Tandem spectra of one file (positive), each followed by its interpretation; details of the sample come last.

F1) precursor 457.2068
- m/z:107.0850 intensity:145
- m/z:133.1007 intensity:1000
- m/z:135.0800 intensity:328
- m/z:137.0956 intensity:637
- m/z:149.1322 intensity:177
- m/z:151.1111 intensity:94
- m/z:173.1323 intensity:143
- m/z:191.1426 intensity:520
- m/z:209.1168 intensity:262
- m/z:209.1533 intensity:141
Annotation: The ion is C22H33O10+. Class: Fatty Acyls. Retention 10.0 min.
Peak formulas, by exact mass: 107.0850 C8H11+ | 133.1007 C10H13+ | 135.0800 C9H11O+ | 137.0956 C9H13O+ | 149.1322 C11H17+ | 151.1111 C10H15O+ | 173.1323 C13H17+ | 191.1426 C13H19O+ | 209.1168 C12H17O3+ | 209.1533 C13H21O2+

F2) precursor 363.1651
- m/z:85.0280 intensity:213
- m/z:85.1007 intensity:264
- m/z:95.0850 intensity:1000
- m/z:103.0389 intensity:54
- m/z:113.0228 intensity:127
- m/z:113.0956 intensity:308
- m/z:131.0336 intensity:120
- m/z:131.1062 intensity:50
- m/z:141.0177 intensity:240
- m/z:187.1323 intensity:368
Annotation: The ion is C16H27O9+. Retention 10.1 min.
Peak formulas, by exact mass: 85.0280 C4H5O2+ | 85.1007 C6H13+ | 95.0850 C7H11+ | 103.0389 C4H7O3+ | 113.0228 C5H5O3+ | 113.0956 C7H13O+ | 131.0336 C5H7O4+ | 131.1062 C7H15O2+ | 141.0177 C6H5O4+ | 187.1323 C10H19O3+ loss of C6H8O6

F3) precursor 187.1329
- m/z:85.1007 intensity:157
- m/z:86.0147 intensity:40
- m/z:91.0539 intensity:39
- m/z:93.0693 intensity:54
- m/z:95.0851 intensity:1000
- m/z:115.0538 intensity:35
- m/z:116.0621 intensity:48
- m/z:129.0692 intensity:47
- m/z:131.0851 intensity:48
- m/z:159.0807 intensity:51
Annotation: The ion is C10H19O3+. Retention 10.1 min.
Peak formulas, by exact mass: 85.1007 C6H13+ loss of C4H6O3 | 93.0693 C7H9+ loss of C3H10O3 | 95.0851 C7H11+ loss of C3H8O3

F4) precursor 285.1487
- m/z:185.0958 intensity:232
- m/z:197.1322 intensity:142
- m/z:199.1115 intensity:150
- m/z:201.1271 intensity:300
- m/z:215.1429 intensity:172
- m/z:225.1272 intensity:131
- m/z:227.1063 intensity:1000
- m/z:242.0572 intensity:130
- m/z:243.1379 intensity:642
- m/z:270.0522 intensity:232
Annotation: The ion is C18H21O3+. Retention 10.1 min.
Peak formulas, by exact mass: 185.0958 C13H13O+ loss of C5H8O2 | 197.1322 C15H17+ loss of C3H4O3 | 199.1115 C14H15O+ loss of C4H6O2 | 201.1271 C14H17O+ loss of C4H4O2 | 215.1429 C15H19O+ loss of C3H2O2 | 225.1272 C16H17O+ loss of C2H4O2 | 227.1063 C15H15O2+ loss of C3H6O | 243.1379 C16H19O2+ loss of C2H2O

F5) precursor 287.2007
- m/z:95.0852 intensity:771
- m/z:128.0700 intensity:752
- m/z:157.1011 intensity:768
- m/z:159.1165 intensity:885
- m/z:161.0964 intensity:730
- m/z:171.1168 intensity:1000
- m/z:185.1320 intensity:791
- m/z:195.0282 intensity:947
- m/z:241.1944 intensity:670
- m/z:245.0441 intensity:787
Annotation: The ion is C19H27O2+. Retention 10.1 min.
Peak formulas, by exact mass: 95.0852 C7H11+ loss of C12H16O2 | 157.1011 C12H13+ loss of C7H14O2 | 159.1165 C12H15+ loss of C7H12O2 | 161.0964 C11H13O+ loss of C8H14O | 171.1168 C13H15+ loss of C6H12O2 | 185.1320 C14H17+ loss of C5H10O2 | 241.1944 C18H25+ loss of CH2O2

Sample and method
Organism: Sorghum bicolor
Acquired on: Orbitrap Fusion
Study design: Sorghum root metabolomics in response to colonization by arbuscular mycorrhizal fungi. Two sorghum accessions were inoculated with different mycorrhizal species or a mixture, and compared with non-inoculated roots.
Sample metadata: strain: accession PI29; method: HSS T3 reversed-phase LC, positive ESI, Orbitrap Fusion; material: root
Project: Sorghum Root Metabolomics
